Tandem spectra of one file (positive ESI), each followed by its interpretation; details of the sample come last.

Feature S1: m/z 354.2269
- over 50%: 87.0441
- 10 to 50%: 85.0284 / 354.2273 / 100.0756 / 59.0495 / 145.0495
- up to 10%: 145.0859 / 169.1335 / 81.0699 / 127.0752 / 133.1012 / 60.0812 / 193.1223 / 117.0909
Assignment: Fragments are those of a acylcarnitine. Mass fits CAR 12:3;O, C19H31NO5, as [M+H]+. tR 213 s.

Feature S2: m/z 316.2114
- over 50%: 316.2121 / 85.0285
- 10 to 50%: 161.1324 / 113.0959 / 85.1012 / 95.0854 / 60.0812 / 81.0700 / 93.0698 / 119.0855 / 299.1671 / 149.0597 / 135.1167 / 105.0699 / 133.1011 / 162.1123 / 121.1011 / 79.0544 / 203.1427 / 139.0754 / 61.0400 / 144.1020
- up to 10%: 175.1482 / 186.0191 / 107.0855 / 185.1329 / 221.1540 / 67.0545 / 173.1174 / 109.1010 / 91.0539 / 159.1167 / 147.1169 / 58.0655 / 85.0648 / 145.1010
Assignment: Peaks explained: 161.1324 C12H17+, 85.0285 C4H5O2+. [M+H]+ of CAR 9:1;O, C16H29NO5 (rule-based lipid annotation). tR 214 s.

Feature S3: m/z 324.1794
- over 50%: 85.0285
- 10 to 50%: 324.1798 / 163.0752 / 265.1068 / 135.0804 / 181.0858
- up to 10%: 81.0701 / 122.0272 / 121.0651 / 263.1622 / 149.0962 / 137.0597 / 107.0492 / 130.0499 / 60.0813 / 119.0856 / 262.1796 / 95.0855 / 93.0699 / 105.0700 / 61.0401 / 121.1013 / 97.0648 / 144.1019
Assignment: Ion formula C17H26NO5+; adduct and structure open. Likely class: Fatty Acyls. (p = 0.94). tR 215 s.

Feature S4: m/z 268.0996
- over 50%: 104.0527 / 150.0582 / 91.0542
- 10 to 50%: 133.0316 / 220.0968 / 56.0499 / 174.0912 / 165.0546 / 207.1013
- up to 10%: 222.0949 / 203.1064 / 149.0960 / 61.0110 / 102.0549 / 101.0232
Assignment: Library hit: CSCCC(NC(=O)Cc1ccccc1)C(=O)O; C13H17NO3S; [M+H]+. Isomers are not excluded. tR 216 s.

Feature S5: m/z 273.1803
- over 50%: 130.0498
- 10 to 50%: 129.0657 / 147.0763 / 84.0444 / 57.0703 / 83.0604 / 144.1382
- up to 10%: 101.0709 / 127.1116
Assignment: [M+H]+ of C13H24N2O4; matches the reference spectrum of CCCCCCCC(=O)NC(CCC(N)=O)C(=O)O. tR 217 s.

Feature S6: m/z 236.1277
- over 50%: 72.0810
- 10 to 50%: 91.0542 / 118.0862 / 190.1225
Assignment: Main product ions: 190.1225 C12H16NO+, 118.0862 C5H12NO2+, 91.0542 C7H7+, 72.0810 C4H10N+. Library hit: OC(=O)C(NC(=O)Cc1ccccc1)C(C)C; C13H17NO3; [M+H]+. tR 217 s.

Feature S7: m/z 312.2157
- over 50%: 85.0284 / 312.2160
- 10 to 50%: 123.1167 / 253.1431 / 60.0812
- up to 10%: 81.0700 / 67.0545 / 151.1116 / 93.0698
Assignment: Level 3: CAR 10:2 | C17H29NO4 | [M+H]+. tR 217 s.

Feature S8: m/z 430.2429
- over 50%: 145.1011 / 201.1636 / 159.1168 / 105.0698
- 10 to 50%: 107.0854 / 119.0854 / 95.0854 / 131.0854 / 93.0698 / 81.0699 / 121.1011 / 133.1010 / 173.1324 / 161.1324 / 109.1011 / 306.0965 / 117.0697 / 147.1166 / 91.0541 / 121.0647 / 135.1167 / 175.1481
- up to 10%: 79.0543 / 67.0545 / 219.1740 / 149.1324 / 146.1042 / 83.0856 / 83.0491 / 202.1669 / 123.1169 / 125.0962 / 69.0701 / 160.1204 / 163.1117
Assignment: Fragment formulas: 201.1636 C15H21+, 159.1168 C12H15+, 145.1011 C11H13+, 119.0854 C9H11+, 107.0854 C8H11+, 105.0698 C8H9+. Ion C21H36NO8+, likely [M+NH4]+ of C21H32O8; structure open. (p = 0.99). tR 218 s.

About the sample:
Organism or sample type: Homo sapiens
Instrument: Q Exactive
Study design: Urine metabolomics of children and adolescents comparing healthy participants with those with type 1 diabetes. Untargeted LC-MS/MS profiling of urine samples, with solvent blanks, washes and standard mixes as controls.
Preparation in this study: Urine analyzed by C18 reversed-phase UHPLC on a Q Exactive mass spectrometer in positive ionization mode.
Material: urine
Method: C18 RP-UHPLC positive mode, Q Exactive
Clinical group: healthy
Title: SEED Grants - - Urine
Keywords: GNPS, Urine, SEED Grants, Metabolomics
